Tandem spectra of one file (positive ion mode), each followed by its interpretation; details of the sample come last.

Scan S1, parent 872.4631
strong (>30%): 171.065 [C8H11O4+] 203.091 [C9H15O5+]
medium (5-30%): 83.050 [C5H7O+] 85.029 [C4H5O2+] 97.065 [C6H9O+] 111.044 [C6H7O2+] 127.039 [C6H7O3+] 187.060 [C8H11O5+] 329.211 [C21H29O3+] 365.144 [C15H25O10+]
Call: Ion C43H70NO17+, likely [M+NH4]+ of C43H66O17; structure open. Likely class: Steroids and steroid derivatives. Estimated probability 0.99. RT 6.3 min.

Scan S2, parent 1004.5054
strong (>30%): 95.050 [C6H7O+] 113.060 [C6H9O2+] 145.049 [C6H9O4+] 145.086 [C7H13O3+]
medium (5-30%): 85.029 [C4H5O2+] 97.065 [C6H9O+] 163.060 [C6H11O5+] 297.186 [C20H25O2+] 315.195 [C20H27O3+] 325.113 [C12H21O10+]
Call: Ion C48H78NO21+, likely [M+NH4]+ of C48H74O21; structure open. Likely class: Steroids and steroid derivatives. Estimated probability 0.96. RT 6.3 min.

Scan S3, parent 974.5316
strong (>30%): 87.045 [C4H7O2+] 95.050 [C6H7O+] 97.065 [C6H9O+] 113.060 [C6H9O2+] 145.086 [C7H13O3+] 329.210 [C21H29O3+] 347.221 [C21H31O4+]
medium (5-30%): 85.029 [C4H5O2+] 129.055 [C6H9O3+] 143.070 [C7H11O3+]
Call: Ion C48H80NO19+, likely [M+NH4]+ of C48H76O19; structure open. Estimated probability 0.97. RT 6.2 min.

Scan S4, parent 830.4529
strong (>30%): 85.029 [C4H5O2+] 95.050 [C6H7O+] 97.065 [C6H9O+] 145.086 [C7H13O3+]
medium (5-30%): 87.045 [C4H7O2+] 99.044 [C5H7O2+] 113.060 [C6H9O2+] 129.055 [C6H9O3+] 273.133 [C13H21O6+] 311.200 [C21H27O2+]
Call: Ion C41H68NO16+, likely [M+NH4]+ of C41H64O16; structure open. Estimated probability 0.96. RT 6.3 min.

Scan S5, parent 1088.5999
strong (>30%): 113.060 [C6H9O2+] 145.086 [C7H13O3+]
medium (5-30%): 95.050 [C6H7O+] 97.065 [C6H9O+] 275.113 [C12H19O7+] 333.205 [C20H29O4+]
weak (<5%): 85.029 115.076 239.091 257.102
Call: Ion C54H90NO21+, likely [M+NH4]+ of C54H86O21; structure open. Estimated probability 0.99. RT 6.2 min.

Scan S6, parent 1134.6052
strong (>30%): 95.050 [C6H7O+] 113.060 [C6H9O2+] 145.086 [C7H13O3+] 327.195 [C21H27O3+] 343.190 [C21H27O4+] 345.205 [C21H29O4+]
medium (5-30%): 97.065 [C6H9O+] 325.178 344.198 [C21H28O4+•] 361.201 [C21H29O5+]
Call: Ion C55H92NO23+, likely [M+NH4]+ of C55H88O23; structure open. Estimated probability 0.91. RT 6.2 min.

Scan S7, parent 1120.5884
strong (>30%): 85.029 [C4H5O2+] 95.050 [C6H7O+] 97.065 [C6H9O+] 113.060 [C6H9O2+] 145.050 [C6H9O4+] 145.086 [C7H13O3+] 163.060 [C6H11O5+] 325.113 [C12H21O10+] 329.211 [C21H29O3+] 347.221 [C21H31O4+]
Call: Ion C54H90NO23+, likely [M+NH4]+ of C54H86O23; structure open. Likely class: Organooxygen compounds. Estimated probability 0.97. RT 6.3 min.
Chance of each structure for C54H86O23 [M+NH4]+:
COC1CC(OC2CCC3(C)C(=CCC4C3CCC3(C)C5C6COC5(C)OC43O6)C2)OC(C)C1OC1CC(OC)C(OC2CC(OC)C(OC3OC(COC4OC(CO)C(O)C(O)C4O)C(O)C(O)C3O)C(C)O2)C(C)O1 (in silico) (6%)
COC1CC(OC2CCC3(C)C(=CCC4C3CCC3(C)C5C6COC5(C)OC43O6)C2)OC(C)C1OC1CC(OC)C(OC2CC(OC)C(OC3OC(CO)C(OC4OC(CO)C(O)C(O)C4O)C(O)C3O)C(C)O2)C(C)O1 (in silico) (4%)
other (90%)

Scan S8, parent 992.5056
strong (>30%): 347.221 [C21H31O4+]
medium (5-30%): 85.029 [C4H5O2+] 87.045 [C4H7O2+] 95.050 [C6H7O+] 113.060 [C6H9O2+] 143.070 [C7H11O3+] 145.050 [C6H9O4+] 145.086 [C7H13O3+] 161.081 [C7H13O4+] 329.211 [C21H29O3+]
Call: Ion C47H78NO21+, likely [M+NH4]+ of C47H74O21; structure open. Estimated probability 0.99. RT 6.3 min.

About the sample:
Organism or sample type: Pachypodium horombense
Instrument: Orbitrap Fusion
Setting: botanical garden, adult live plants
Material: leaf
Dataset: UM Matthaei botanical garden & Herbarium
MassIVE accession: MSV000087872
